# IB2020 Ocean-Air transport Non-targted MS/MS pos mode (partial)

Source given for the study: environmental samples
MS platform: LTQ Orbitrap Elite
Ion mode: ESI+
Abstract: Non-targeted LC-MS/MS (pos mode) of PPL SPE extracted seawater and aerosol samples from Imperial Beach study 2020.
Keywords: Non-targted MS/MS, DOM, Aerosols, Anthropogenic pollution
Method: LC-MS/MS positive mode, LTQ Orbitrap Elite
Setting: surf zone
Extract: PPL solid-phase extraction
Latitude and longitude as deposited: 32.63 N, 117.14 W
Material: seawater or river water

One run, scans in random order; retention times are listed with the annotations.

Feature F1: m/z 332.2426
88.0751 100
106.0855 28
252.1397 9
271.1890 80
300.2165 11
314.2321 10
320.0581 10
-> Ion C17H34NO5+, likely [M+H]+ of C17H33NO5; structure open. It comes off at 6.79 min.
Ranked candidates for C17H33NO5 [M+H]+: 21% O=C(O)CCCCCCCCCCCC(=O)OCCNCCO (in silico); 79% other
Assigned peaks: m/z 314.2321 C17H32NO4+; m/z 300.2165 C16H30NO4+; m/z 271.1890 C15H27O4+; m/z 106.0855 C4H12NO2+; m/z 88.0751 C4H10NO+

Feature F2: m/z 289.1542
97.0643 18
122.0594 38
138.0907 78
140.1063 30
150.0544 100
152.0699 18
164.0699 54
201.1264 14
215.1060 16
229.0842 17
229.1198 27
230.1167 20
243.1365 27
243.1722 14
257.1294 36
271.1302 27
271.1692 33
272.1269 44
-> Composition C16H21N2O3+; not identified further. It comes off at 5.98 min.
Assigned peaks: m/z 272.1269 C16H18NO3+; m/z 230.1167 C14H16NO2+; m/z 229.0842 C14H13O3+; m/z 215.1060 C14H15O2+; m/z 201.1264 C14H17O+; m/z 164.0699 C9H10NO2+; m/z 152.0699 C8H10NO2+; m/z 150.0544 C8H8NO2+; m/z 140.1063 C8H14NO+; m/z 138.0907 C8H12NO+; m/z 122.0594 C7H8NO+; m/z 97.0643 C6H9O+

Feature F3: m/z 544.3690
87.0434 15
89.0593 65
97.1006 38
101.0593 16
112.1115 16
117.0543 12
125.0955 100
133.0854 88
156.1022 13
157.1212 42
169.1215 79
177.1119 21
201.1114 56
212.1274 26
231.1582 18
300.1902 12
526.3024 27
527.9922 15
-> Composition C25H54NO11+; not identified further. It comes off at 6.94 min.
Assigned peaks: m/z 231.1582 C12H23O4+; m/z 212.1274 C11H18NO3+; m/z 201.1114 C10H17O4+; m/z 177.1119 C8H17O4+; m/z 169.1215 C10H17O2+; m/z 157.1212 C9H17O2+; m/z 133.0854 C6H13O3+; m/z 125.0955 C8H13O+; m/z 117.0543 C5H9O3+; m/z 101.0593 C5H9O2+; m/z 97.1006 C7H13+; m/z 89.0593 C4H9O2+; m/z 87.0434 C4H7O2+

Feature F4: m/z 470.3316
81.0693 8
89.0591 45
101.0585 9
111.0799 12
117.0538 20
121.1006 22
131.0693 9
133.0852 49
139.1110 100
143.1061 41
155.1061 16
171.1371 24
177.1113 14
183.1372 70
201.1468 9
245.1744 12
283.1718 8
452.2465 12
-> Ion C22H48NO9+, likely [M+NH4]+ of C22H44O9; structure open. Class: Fatty Acyls. It comes off at 7.44 min.
Assigned peaks: m/z 245.1744 C13H25O4+; m/z 201.1468 C11H21O3+; m/z 183.1372 C11H19O2+; m/z 177.1113 C8H17O4+; m/z 171.1371 C10H19O2+; m/z 155.1061 C9H15O2+; m/z 143.1061 C8H15O2+; m/z 139.1110 C9H15O+; m/z 133.0852 C6H13O3+; m/z 131.0693 C6H11O3+; m/z 121.1006 C9H13+; m/z 117.0538 C5H9O3+; m/z 111.0799 C7H11O+; m/z 101.0585 C5H9O2+; m/z 89.0591 C4H9O2+; m/z 81.0693 C6H9+

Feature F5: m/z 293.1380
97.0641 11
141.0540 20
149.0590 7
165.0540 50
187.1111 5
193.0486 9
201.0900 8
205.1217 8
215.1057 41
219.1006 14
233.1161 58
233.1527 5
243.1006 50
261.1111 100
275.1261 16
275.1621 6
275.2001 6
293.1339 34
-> Composition C16H21O5+; not identified further. It comes off at 7.17 min.
Assigned peaks: m/z 293.1339 C16H21O5+ (precursor); m/z 275.1261 C16H19O4+; m/z 261.1111 C15H17O4+; m/z 243.1006 C15H15O3+; m/z 233.1161 C14H17O3+; m/z 219.1006 C13H15O3+; m/z 215.1057 C14H15O2+; m/z 205.1217 C13H17O2+; m/z 201.0900 C13H13O2+; m/z 193.0486 C10H9O4+; m/z 187.1111 C13H15O+; m/z 165.0540 C9H9O3+; m/z 149.0590 C9H9O2+; m/z 141.0540 C7H9O3+; m/z 97.0641 C6H9O+

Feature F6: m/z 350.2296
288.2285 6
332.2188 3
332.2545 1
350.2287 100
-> Ion C18H33NNaO4+, likely [M+Na]+ of C18H33NO4; structure open. It comes off at 7.86 min.
Assigned peaks: m/z 350.2287 C18H33NNaO4+ (precursor); m/z 332.2188 C18H31NNaO3+; m/z 288.2285 C17H31NNaO+

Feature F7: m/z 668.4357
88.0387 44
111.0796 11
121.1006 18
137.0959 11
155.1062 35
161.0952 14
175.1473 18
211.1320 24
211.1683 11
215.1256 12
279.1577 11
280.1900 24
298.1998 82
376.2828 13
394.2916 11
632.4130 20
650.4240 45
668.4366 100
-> Composition C36H62NO10+; not identified further. It comes off at 7.41 min.
Assigned peaks: m/z 668.4366 C36H62NO10+ (precursor); m/z 650.4240 C36H60NO9+; m/z 632.4130 C36H58NO8+; m/z 376.2828 C23H38NO3+; m/z 298.1998 C16H28NO4+; m/z 280.1900 C16H26NO3+; m/z 279.1577 C16H23O4+; m/z 211.1683 C13H23O2+; m/z 211.1320 C12H19O3+; m/z 175.1473 C13H19+; m/z 161.0952 C11H13O+; m/z 155.1062 C9H15O2+; m/z 137.0959 C9H13O+; m/z 121.1006 C9H13+; m/z 111.0796 C7H11O+; m/z 88.0387 C3H6NO2+

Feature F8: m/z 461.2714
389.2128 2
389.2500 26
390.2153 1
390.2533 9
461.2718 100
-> Ion C21H42NaO9+, likely [M+Na]+ of C21H42O9; structure open. It comes off at 6.51 min.
Ranked candidates for C21H42O9 [M+Na]+: 47% CCCCCCOCCOCCOCCOCCOCCOCCOCCC(=O)O; 6% CC(O)COC(C)COC(C)COC(C)COC(C)COC(C)COCCC(=O)O; 3% CC(O)COC(C)COC(C)COC(C)COC(C)COC(C)COC(C)C(=O)O (in silico); 44% other
Assigned peaks: m/z 461.2718 C21H42NaO9+ (precursor); m/z 389.2500 C18H38NaO7+; m/z 389.2128 C17H34NaO8+

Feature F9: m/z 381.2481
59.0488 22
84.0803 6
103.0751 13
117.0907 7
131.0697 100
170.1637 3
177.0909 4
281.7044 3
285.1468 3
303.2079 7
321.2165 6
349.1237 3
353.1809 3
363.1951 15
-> Composition C18H37O8+; not identified further. It comes off at 5.81 min.
Assigned peaks: m/z 177.0909 C11H13O2+; m/z 131.0697 C6H11O3+; m/z 117.0907 C6H13O2+; m/z 103.0751 C5H11O2+; m/z 59.0488 C3H7O+

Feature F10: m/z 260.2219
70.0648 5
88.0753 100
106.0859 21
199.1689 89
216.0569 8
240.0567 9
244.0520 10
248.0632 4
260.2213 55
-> Ion C14H30NO3+, likely [M+H]+ of C14H29NO3; structure open. Class: Fatty Acyls. It comes off at 6.93 min.
Ranked candidates for C14H29NO3 [M+H]+: 30% N,N-bis(2-hydroxyethyl)decanamide, CCCCCCCCCC(=O)N(CCO)CCO; 9% 2-(2-hydroxyethylamino)ethyl decanoate, CCCCCCCCCC(=O)OCCNCCO; 61% other
Assigned peaks: m/z 260.2213 C14H30NO3+ (precursor); m/z 199.1689 C12H23O2+; m/z 106.0859 C4H12NO2+; m/z 88.0753 C4H10NO+; m/z 70.0648 C4H8N+

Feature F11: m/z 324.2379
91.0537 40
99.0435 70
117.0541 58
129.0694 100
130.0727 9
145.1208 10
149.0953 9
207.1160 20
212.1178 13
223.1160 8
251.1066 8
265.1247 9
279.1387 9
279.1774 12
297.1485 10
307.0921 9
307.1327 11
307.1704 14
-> Ion C15H34NO6+, likely [M+NH4]+ of C15H30O6; structure open. It comes off at 6.43 min.
Assigned peaks: m/z 223.1160 C9H19O6+; m/z 149.0953 C10H13O+; m/z 145.1208 C8H17O2+; m/z 129.0694 C10H9+; m/z 117.0541 C5H9O3+; m/z 99.0435 C5H7O2+; m/z 91.0537 C7H7+

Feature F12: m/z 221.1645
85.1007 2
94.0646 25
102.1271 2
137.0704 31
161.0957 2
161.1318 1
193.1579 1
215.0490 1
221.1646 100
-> Ion C13H21N2O+, likely [M+H]+ of C13H20N2O; structure open. Class: Benzene and substituted derivatives. It comes off at 7.88 min.
Assigned peaks: m/z 221.1646 C13H21N2O+ (precursor); m/z 161.0957 C11H13O+; m/z 137.0704 C7H9N2O+; m/z 102.1271 C6H16N+; m/z 94.0646 C6H8N+; m/z 85.1007 C6H13+

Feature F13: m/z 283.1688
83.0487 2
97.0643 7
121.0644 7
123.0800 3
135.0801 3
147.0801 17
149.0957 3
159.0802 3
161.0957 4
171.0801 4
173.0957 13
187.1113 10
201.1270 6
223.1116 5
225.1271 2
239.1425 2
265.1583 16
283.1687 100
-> Composition C19H23O2+; not identified further. Class: Steroids and steroid derivatives. It comes off at 5.72 min.
Ranked candidates for C19H22O2 [M+H]+: 30% CC12C=CC(=O)C=C1CCC1=C2CCC2(C)C(=O)CCC12; 70% other
Assigned peaks: m/z 283.1687 C19H23O2+ (precursor); m/z 265.1583 C19H21O+; m/z 239.1425 C17H19O+; m/z 225.1271 C16H17O+; m/z 223.1116 C16H15O+; m/z 201.1270 C14H17O+; m/z 187.1113 C13H15O+; m/z 173.0957 C12H13O+; m/z 171.0801 C12H11O+; m/z 161.0957 C11H13O+; m/z 159.0802 C11H11O+; m/z 149.0957 C10H13O+; m/z 147.0801 C10H11O+; m/z 135.0801 C9H11O+; m/z 123.0800 C8H11O+; m/z 121.0644 C8H9O+; m/z 97.0643 C6H9O+; m/z 83.0487 C5H7O+

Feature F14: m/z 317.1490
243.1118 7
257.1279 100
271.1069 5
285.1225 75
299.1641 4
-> Ion C17H21N2O4+, likely [M+H]+ of C17H20N2O4; structure open. It comes off at 6.13 min.
Ranked candidates for C17H20N2O4 [M+H]+: 14% C=CC1=C(C)C(=CC2=C(C)C(CCC(=O)OC)C(=O)N2)NC1=O (in silico); 4% CCC1=C(C=C2NC(=O)C(C=CC(=O)OC)=C2C)NC(=O)C1C (in silico); 82% other
Assigned peaks: m/z 285.1225 C16H17N2O3+; m/z 271.1069 C15H15N2O3+; m/z 257.1279 C15H17N2O2+; m/z 243.1118 C14H15N2O2+

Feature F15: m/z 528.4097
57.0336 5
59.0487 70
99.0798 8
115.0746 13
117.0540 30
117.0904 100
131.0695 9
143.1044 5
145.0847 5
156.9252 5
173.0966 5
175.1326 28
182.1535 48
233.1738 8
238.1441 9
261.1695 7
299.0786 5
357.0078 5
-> Composition C26H58NO9+; not identified further. Class: Organooxygen compounds. It comes off at 7.21 min.
Assigned peaks: m/z 233.1738 C12H25O4+; m/z 182.1535 C11H20NO+; m/z 175.1326 C9H19O3+; m/z 145.0847 C7H13O3+; m/z 131.0695 C6H11O3+; m/z 117.0904 C6H13O2+; m/z 117.0540 C5H9O3+; m/z 115.0746 C6H11O2+; m/z 99.0798 C6H11O+; m/z 59.0487 C3H7O+; m/z 57.0336 C3H5O+

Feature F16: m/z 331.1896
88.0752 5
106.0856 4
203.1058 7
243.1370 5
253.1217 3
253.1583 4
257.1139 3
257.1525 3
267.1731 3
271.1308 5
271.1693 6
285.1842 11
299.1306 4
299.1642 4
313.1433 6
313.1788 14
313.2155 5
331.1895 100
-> Composition C20H27O4+; not identified further. It comes off at 7.46 min.
Assigned peaks: m/z 331.1895 C20H27O4+ (precursor); m/z 313.1788 C20H25O3+; m/z 285.1842 C19H25O2+; m/z 271.1308 C17H19O3+; m/z 267.1731 C19H23O+; m/z 257.1525 C17H21O2+; m/z 253.1583 C18H21O+; m/z 253.1217 C17H17O2+; m/z 243.1370 C16H19O2+; m/z 203.1058 C13H15O2+

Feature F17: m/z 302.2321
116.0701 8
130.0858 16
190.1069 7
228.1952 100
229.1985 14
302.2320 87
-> Composition C16H32NO4+; not identified further. It comes off at 6.15 min.
Assigned peaks: m/z 302.2320 C16H32NO4+ (precursor); m/z 228.1952 C13H26NO2+; m/z 190.1069 C8H16NO4+; m/z 130.0858 C6H12NO2+; m/z 116.0701 C5H10NO2+

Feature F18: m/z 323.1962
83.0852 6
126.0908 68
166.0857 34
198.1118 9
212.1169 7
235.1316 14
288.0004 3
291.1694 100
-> Ion C17H27N2O4+, likely [M+H]+ of C17H26N2O4; structure open. It comes off at 5.54 min.
Assigned peaks: m/z 291.1694 C16H23N2O3+; m/z 235.1316 C14H19O3+; m/z 198.1118 C10H16NO3+; m/z 166.0857 C9H12NO2+; m/z 126.0908 C7H12NO+; m/z 83.0852 C6H11+

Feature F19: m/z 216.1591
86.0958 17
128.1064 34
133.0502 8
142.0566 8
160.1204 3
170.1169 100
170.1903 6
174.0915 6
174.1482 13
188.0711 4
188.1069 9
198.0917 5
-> Ethyl 3-(N-butylacetamido)propionate, CCCCN(CCC(=O)OCC)C(C)=O; C11H21NO3, [M+H]+. No standard was run. Class: Carboxylic acids and derivatives. It comes off at 6.16 min.
Ranked candidates for C11H21NO3 [M+H]+: 92% Ethyl 3-(N-butylacetamido)propionate, CCCCN(CCC(=O)OCC)C(C)=O; 8% other
Assigned peaks: m/z 174.1482 C9H20NO2+; m/z 170.1169 C9H16NO2+; m/z 128.1064 C7H14NO+ (*CN(CCCC)C(C)=O); m/z 86.0958 C5H12N+

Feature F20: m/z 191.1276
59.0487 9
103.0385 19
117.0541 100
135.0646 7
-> Ion C9H19O4+, likely [M+H]+ of C9H18O4; structure open. It comes off at 6.14 min.
Assigned peaks: m/z 135.0646 C5H11O4+; m/z 117.0541 C5H9O3+; m/z 103.0385 C4H7O3+; m/z 59.0487 C3H7O+

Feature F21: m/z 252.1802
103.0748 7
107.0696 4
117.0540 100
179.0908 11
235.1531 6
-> Composition C11H26NO5+; not identified further. Class: Carboxylic acids and derivatives. It comes off at 6.29 min.
Assigned peaks: m/z 235.1531 C11H23O5+; m/z 179.0908 C7H15O5+; m/z 117.0540 C5H9O3+; m/z 103.0748 C5H11O2+

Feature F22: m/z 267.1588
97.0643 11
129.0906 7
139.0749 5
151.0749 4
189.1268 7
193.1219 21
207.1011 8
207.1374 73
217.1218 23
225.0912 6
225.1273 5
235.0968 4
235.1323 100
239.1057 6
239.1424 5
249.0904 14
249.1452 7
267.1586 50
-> Composition C15H23O4+; not identified further. It comes off at 6.88 min.
Assigned peaks: m/z 267.1586 C15H23O4+ (precursor); m/z 235.1323 C14H19O3+; m/z 217.1218 C14H17O2+; m/z 207.1374 C13H19O2+; m/z 207.1011 C12H15O3+; m/z 193.1219 C12H17O2+; m/z 189.1268 C13H17O+; m/z 151.0749 C9H11O2+; m/z 139.0749 C8H11O2+; m/z 129.0906 C7H13O2+; m/z 97.0643 C6H9O+

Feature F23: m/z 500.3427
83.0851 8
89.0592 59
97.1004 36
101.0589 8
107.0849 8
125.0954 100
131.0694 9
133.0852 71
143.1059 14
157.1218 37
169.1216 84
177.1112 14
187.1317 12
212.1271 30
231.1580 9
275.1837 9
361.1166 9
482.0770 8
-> Composition C23H50NO10+; not identified further. Class: Fatty Acyls. It comes off at 6.86 min.
Assigned peaks: m/z 275.1837 C14H27O5+; m/z 231.1580 C12H23O4+; m/z 212.1271 C11H18NO3+; m/z 187.1317 C10H19O3+; m/z 177.1112 C8H17O4+; m/z 169.1216 C10H17O2+; m/z 157.1218 C9H17O2+; m/z 143.1059 C8H15O2+; m/z 133.0852 C6H13O3+; m/z 131.0694 C6H11O3+; m/z 125.0954 C8H13O+; m/z 107.0849 C8H11+; m/z 101.0589 C5H9O2+; m/z 97.1004 C7H13+; m/z 89.0592 C4H9O2+; m/z 83.0851 C6H11+

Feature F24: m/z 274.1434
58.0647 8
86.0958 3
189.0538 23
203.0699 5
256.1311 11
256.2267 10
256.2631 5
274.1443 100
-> Ion C16H20NO3+, likely [M+H]+ of C16H19NO3; structure open. It comes off at 6.60 min.
Ranked candidates for C16H19NO3 [M+H]+: 30% O-Desmethyl Galanthamine, CN1CCC23C=CC(O)CC2Oc2c(O)ccc(c23)C1; 70% other
Assigned peaks: m/z 274.1443 C16H20NO3+ (precursor); m/z 256.1311 C16H18NO2+; m/z 203.0699 C12H11O3+; m/z 189.0538 C11H9O3+; m/z 86.0958 C5H12N+; m/z 58.0647 C3H8N+

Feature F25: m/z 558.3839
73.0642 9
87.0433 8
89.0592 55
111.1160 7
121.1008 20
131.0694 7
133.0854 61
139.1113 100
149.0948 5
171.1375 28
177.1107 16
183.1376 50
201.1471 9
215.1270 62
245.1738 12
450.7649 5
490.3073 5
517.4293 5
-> Ion C26H56NO11+, likely [M+NH4]+ of C26H52O11; structure open. Class: Fatty Acyls. It comes off at 7.55 min.
Ranked candidates for C26H52O11 [M+NH4]+: 14% COC(=O)CCCCCCCCOCCOCCOCCOCCOCCOCCOCCOCCO (in silico); 86% other
Assigned peaks: m/z 245.1738 C13H25O4+; m/z 215.1270 C11H19O4+; m/z 201.1471 C11H21O3+; m/z 183.1376 C11H19O2+; m/z 177.1107 C8H17O4+; m/z 171.1375 C10H19O2+; m/z 149.0948 C10H13O+; m/z 139.1113 C9H15O+; m/z 133.0854 C6H13O3+; m/z 131.0694 C6H11O3+; m/z 121.1008 C9H13+; m/z 111.1160 C8H15+; m/z 89.0592 C4H9O2+; m/z 87.0433 C4H7O2+; m/z 73.0642 C4H9O+

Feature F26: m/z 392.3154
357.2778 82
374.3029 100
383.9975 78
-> Composition C24H42NO3+; not identified further. It comes off at 6.96 min.
Assigned peaks: m/z 374.3029 C24H40NO2+; m/z 357.2778 C24H37O2+

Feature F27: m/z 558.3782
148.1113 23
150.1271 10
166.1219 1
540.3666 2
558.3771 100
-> Level 4: C33H52NO6+. It comes off at 6.78 min.
Assigned peaks: m/z 558.3771 C33H52NO6+ (precursor); m/z 540.3666 C33H50NO5+; m/z 166.1219 C10H16NO+; m/z 150.1271 C10H16N+; m/z 148.1113 C10H14N+
